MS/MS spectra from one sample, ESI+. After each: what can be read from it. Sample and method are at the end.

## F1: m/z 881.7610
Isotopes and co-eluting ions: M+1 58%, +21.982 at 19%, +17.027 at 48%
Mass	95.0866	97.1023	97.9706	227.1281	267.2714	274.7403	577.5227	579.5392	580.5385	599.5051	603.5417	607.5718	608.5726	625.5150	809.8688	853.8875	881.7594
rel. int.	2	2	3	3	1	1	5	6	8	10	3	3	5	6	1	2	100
Likely formula C55H102O6 ([M+Na]+, ion C55H102NaO6+). Likely class: Glycerolipids. Confidence 0.92. tR 0.8 min. Collision energy 25.
Annotated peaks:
  m/z 95.0866 C7H11+
  m/z 97.1023 C7H13+
  m/z 227.1281 C10H20NaO4+
  m/z 267.2714 C18H35O+
  m/z 599.5051 C37H68NaO4+
  m/z 603.5417 C39H71O4+
  m/z 607.5718 C39H75O4+
  m/z 881.7594 C55H102NaO6+ (precursor)

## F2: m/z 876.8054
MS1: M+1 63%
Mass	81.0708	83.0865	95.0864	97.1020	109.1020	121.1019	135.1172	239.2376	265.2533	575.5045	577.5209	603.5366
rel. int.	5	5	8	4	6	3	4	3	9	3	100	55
triacylglycerol; TG 52:2; C55H102O6; [M+NH4]+. tR 0.8 min. Collision energy 25.
Annotated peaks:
  m/z 81.0708 C6H9+
  m/z 83.0865 C6H11+
  m/z 95.0864 C7H11+
  m/z 109.1020 C8H13+
  m/z 135.1172 C10H15+

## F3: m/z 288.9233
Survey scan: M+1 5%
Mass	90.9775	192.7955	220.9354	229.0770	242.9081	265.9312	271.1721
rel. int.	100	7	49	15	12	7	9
Not annotated. tR 0.9 min. Collision energy 25.

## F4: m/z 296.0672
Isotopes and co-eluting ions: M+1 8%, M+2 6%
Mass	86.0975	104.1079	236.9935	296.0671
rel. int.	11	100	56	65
Glycero-3-phosphocholine, C[N+](C)(C)CCOP(=O)([O-])OCC(O)CO; C8H20NO6P, [M+K]+. No standard was run. Likely class: Glycerophospholipids. Confidence 0.95. tR 0.9 min. Collision energy 25.
Structure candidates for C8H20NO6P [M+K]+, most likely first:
  Glycero-3-phosphocholine, C[N+](C)(C)CCOP(=O)([O-])OCC(O)CO 95%
  not listed 5%
Annotated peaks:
  m/z 86.0975 C5H12N+
  m/z 104.1079 C5H14NO+ choline
  m/z 236.9935 C5H11KO6P+ (*CCOP(=O)([O-])OCC(O)CO)
  m/z 296.0671 C8H20KNO6P+ (precursor)

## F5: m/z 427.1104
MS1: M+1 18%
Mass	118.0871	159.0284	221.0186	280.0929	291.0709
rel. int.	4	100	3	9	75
Unknown. tR 1.0 min. Collision energy 25.

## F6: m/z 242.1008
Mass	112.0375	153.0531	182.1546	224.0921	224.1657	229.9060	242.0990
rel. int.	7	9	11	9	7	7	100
No confident match or formula. tR 1.0 min. Collision energy 25.

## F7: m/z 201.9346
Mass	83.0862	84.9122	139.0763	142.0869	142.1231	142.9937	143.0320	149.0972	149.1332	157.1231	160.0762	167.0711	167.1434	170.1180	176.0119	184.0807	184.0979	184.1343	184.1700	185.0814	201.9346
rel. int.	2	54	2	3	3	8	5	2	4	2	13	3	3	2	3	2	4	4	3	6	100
No confident match or formula. tR 1.0 min. Collision energy 25.

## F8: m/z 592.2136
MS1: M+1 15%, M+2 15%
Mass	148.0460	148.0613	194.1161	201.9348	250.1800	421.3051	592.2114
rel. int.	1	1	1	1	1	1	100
No confident match or formula. tR 1.0 min. Collision energy 25.

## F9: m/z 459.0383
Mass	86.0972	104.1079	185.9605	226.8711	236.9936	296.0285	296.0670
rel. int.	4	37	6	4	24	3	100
Unassigned. tR 1.0 min. Collision energy 25.

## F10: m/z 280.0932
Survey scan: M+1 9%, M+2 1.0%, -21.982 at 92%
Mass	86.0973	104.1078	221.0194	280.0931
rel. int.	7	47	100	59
Glycero-3-phosphocholine, C[N+](C)(C)CCOP(=O)([O-])OCC(O)CO; C8H20NO6P, [M+Na]+. No standard was run. Likely class: Glycerophospholipids. Confidence 0.98. tR 1.0 min. Collision energy 25.
Structure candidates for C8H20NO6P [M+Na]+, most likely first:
  Glycero-3-phosphocholine, C[N+](C)(C)CCOP(=O)([O-])OCC(O)CO 98%
  not listed 2%
Annotated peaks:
  m/z 86.0973 C5H12N+
  m/z 104.1078 C5H14NO+ choline
  m/z 221.0194 C5H11NaO6P+ (*CCOP(=O)([O-])OCC(O)CO)
  m/z 280.0931 C8H20NNaO6P+ (precursor)

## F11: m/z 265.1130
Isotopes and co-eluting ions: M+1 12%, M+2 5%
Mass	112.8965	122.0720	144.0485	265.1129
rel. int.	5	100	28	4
Ion formula C12H17N4OS+; adduct and structure open. Likely class: Diazines. Confidence 1.00. tR 1.1 min. Collision energy 25.
Annotated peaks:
  m/z 122.0720 C6H8N3+
  m/z 144.0485 C6H10NOS+
  m/z 265.1129 C12H17N4OS+ (precursor)

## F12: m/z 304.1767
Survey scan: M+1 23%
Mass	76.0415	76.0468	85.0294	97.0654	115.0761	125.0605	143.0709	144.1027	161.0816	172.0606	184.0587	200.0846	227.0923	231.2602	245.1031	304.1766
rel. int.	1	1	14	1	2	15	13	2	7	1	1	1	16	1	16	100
acylcarnitine; CAR 7:1;O2; C14H25NO6; [M+H]+. tR 1.1 min. Collision energy 25.
Annotated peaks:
  m/z 85.0294 C4H5O2+
  m/z 97.0654 C6H9O+
  m/z 115.0761 C6H11O2+
  m/z 125.0605 C7H9O2+
  m/z 143.0709 C7H11O3+
  m/z 144.1027 C7H14NO2+
  m/z 161.0816 C7H13O4+
  m/z 227.0923 C11H15O5+ (C3H11NO lost)
  m/z 245.1031 C11H17O6+ (C3H9N lost)
  m/z 304.1766 C14H26NO6+ (precursor)

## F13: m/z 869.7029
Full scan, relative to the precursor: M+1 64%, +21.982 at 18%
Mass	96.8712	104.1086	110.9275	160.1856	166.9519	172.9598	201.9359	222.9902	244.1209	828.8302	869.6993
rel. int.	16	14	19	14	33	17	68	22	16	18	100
Unknown. tR 1.1 min. Collision energy 25.

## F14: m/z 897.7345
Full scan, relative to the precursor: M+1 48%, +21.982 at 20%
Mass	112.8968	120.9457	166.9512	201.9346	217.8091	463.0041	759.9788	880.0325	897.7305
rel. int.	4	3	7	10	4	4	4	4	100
Not annotated. tR 1.2 min. Collision energy 25.

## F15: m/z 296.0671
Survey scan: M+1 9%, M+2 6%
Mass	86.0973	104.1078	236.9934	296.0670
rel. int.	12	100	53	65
Glycero-3-phosphocholine, C[N+](C)(C)CCOP(=O)([O-])OCC(O)CO; C8H20NO6P, [M+K]+. No standard was run. Likely class: Glycerophospholipids. Confidence 0.95. tR 1.2 min. Collision energy 25.
Structure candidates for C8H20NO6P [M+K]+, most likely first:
  Glycero-3-phosphocholine, C[N+](C)(C)CCOP(=O)([O-])OCC(O)CO 95%
  not listed 5%
Annotated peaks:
  m/z 86.0973 C5H12N+
  m/z 104.1078 C5H14NO+ choline
  m/z 296.0670 C8H20KNO6P+ (precursor)

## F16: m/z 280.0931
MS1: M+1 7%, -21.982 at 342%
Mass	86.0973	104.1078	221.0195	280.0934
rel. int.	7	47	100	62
Glycero-3-phosphocholine, C[N+](C)(C)CCOP(=O)([O-])OCC(O)CO; C8H20NO6P, [M+Na]+. No standard was run. Likely class: Glycerophospholipids. Confidence 0.98. tR 1.2 min. Collision energy 25.
Structure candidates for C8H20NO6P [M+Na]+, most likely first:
  Glycero-3-phosphocholine, C[N+](C)(C)CCOP(=O)([O-])OCC(O)CO 98%
  not listed 2%
Annotated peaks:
  m/z 86.0973 C5H12N+
  m/z 104.1078 C5H14NO+ choline
  m/z 221.0195 C5H11NaO6P+ (*CCOP(=O)([O-])OCC(O)CO)
  m/z 280.0934 C8H20NNaO6P+ (precursor)

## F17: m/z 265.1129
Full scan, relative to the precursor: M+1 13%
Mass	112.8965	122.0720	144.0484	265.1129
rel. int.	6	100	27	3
Ion formula C12H17N4OS+; adduct and structure open. Likely class: Diazines. Confidence 1.00. tR 1.2 min. Collision energy 25.
Annotated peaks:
  m/z 122.0720 C6H8N3+
  m/z 144.0484 C6H10NOS+
  m/z 265.1129 C12H17N4OS+ (precursor)

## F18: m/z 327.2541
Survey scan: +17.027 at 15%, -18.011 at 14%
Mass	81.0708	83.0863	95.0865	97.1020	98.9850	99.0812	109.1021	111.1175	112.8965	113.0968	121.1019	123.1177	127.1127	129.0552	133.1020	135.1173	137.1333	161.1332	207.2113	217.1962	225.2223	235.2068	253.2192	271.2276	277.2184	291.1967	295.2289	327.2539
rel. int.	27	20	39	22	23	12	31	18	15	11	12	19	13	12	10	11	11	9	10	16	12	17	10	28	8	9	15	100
Ion formula C19H35O4+; adduct and structure open. Confidence 0.98. tR 1.2 min. Collision energy 25.
Annotated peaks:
  m/z 81.0708 C6H9+
  m/z 83.0863 C6H11+
  m/z 95.0865 C7H11+
  m/z 97.1020 C7H13+
  m/z 99.0812 C6H11O+
  m/z 109.1021 C8H13+
  m/z 111.1175 C8H15+
  m/z 113.0968 C7H13O+
  m/z 121.1019 C9H13+
  m/z 123.1177 C9H15+
  m/z 127.1127 C8H15O+
  m/z 129.0552 C6H9O3+
  m/z 133.1020 C10H13+
  m/z 135.1173 C10H15+
  m/z 137.1333 C10H17+
  m/z 161.1332 C12H17+
  m/z 217.1962 C16H25+
  m/z 225.2223 C15H29O+
  m/z 235.2068 C16H27O+ (C3H8O3 lost)
  m/z 253.2192 C16H29O2+ (C3H6O2 lost)
  m/z 277.2184 C18H29O2+ (CH6O2 lost)
  m/z 295.2289 C18H31O3+ (CH4O lost)
  m/z 327.2539 C19H35O4+ (precursor)

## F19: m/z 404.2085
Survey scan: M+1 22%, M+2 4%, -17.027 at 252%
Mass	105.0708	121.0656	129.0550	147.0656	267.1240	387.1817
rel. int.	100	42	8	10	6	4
Likely formula C22H26O6 ([M+NH4]+, ion C22H30NO6+). Confidence 0.96. tR 1.2 min. Collision energy 25.
Structure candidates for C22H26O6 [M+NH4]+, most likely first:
  Cc1ccc(C2OC3COC(c4ccc(C)cc4)OC3C(C(O)CO)O2)cc1 47%
  Cc1ccc(C2OCC(C(O)C(O)C3COC(c4ccc(C)cc4)O3)O2)cc1 9%
  Cc1ccccc1C1OC2COC(c3ccccc3C)OC2C(C(O)CO)O1 4%
  Cc1ccc(C2OCC(C3OC(c4ccc(C)cc4)OC3C(O)CO)O2)cc1 3%
  not listed 37%
Annotated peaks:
  m/z 105.0708 C8H9+
  m/z 121.0656 C8H9O+
  m/z 129.0550 C6H9O3+
  m/z 147.0656 C6H11O4+
  m/z 267.1240 C14H19O5+

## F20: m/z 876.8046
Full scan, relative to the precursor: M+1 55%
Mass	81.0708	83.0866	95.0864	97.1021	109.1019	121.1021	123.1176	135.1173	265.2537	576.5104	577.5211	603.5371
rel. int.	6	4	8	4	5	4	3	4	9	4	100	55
triacylglycerol; TG 52:2; C55H102O6; [M+NH4]+. tR 1.2 min. Collision energy 25.
Annotated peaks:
  m/z 81.0708 C6H9+
  m/z 95.0864 C7H11+
  m/z 97.1021 C7H13+
  m/z 109.1019 C8H13+

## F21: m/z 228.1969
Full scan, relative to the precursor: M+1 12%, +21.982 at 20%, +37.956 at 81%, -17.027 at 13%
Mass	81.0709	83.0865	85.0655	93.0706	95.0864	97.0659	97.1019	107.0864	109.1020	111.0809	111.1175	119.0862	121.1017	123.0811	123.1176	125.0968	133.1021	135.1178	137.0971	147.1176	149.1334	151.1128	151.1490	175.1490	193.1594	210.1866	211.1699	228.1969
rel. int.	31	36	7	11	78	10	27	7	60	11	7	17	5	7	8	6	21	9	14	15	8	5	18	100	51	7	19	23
Ion formula C13H26NO2+; adduct and structure open. Likely class: Fatty Acyls. Confidence 1.00. tR 1.2 min. Collision energy 25.
Annotated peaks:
  m/z 81.0709 C6H9+
  m/z 83.0865 C6H11+
  m/z 85.0655 C5H9O+
  m/z 93.0706 C7H9+
  m/z 95.0864 C7H11+
  m/z 97.0659 C6H9O+
  m/z 97.1019 C7H13+
  m/z 107.0864 C8H11+
  m/z 109.1020 C8H13+
  m/z 111.0809 C7H11O+
  m/z 111.1175 C8H15+
  m/z 119.0862 C9H11+
  m/z 121.1017 C9H13+
  m/z 123.0811 C8H11O+
  m/z 123.1176 C9H15+
  m/z 125.0968 C8H13O+
  m/z 133.1021 C10H13+ (C3H13NO2 lost)
  m/z 135.1178 C10H15+ (C3H11NO2 lost)
  m/z 147.1176 C11H15+ (C2H11NO2 lost)
  m/z 149.1334 C11H17+ (C2H9NO2 lost)
  m/z 151.1128 C10H15O+ (C3H11NO lost)
  m/z 151.1490 C11H19+ (C2H7NO2 lost)
  m/z 175.1490 C13H19+ (2 H2O + NH3 lost)
  m/z 193.1594 C13H21O+ (H2O + NH3 lost)
  m/z 210.1866 C13H24NO+ (H2O lost)
  m/z 228.1969 C13H26NO2+ (precursor)

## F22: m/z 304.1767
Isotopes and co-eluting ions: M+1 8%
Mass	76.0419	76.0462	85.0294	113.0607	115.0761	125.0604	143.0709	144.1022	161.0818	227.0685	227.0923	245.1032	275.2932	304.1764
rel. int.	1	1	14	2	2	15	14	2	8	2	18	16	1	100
acylcarnitine; CAR 7:1;O2; C14H25NO6; [M+H]+. tR 1.2 min. Collision energy 25.
Annotated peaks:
  m/z 85.0294 C4H5O2+
  m/z 113.0607 C6H9O2+
  m/z 115.0761 C6H11O2+
  m/z 125.0604 C7H9O2+
  m/z 143.0709 C7H11O3+
  m/z 144.1022 C7H14NO2+
  m/z 161.0818 C7H13O4+
  m/z 245.1032 C11H17O6+ (C3H9N lost)
  m/z 304.1764 C14H26NO6+ (precursor)

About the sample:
Source: Mus musculus
Mass spectrometer: Thermo Q Exactive Plus Orbitrap
This injection: method: positive mode, reversed phase C18; time: 16 weeks; genotype: wild type; material: liver; treatment: normal diet; chromatography: Reversed phase; ACQUITY UPLC CSH C18 (100 x 2.1mm,1.7um)
Title: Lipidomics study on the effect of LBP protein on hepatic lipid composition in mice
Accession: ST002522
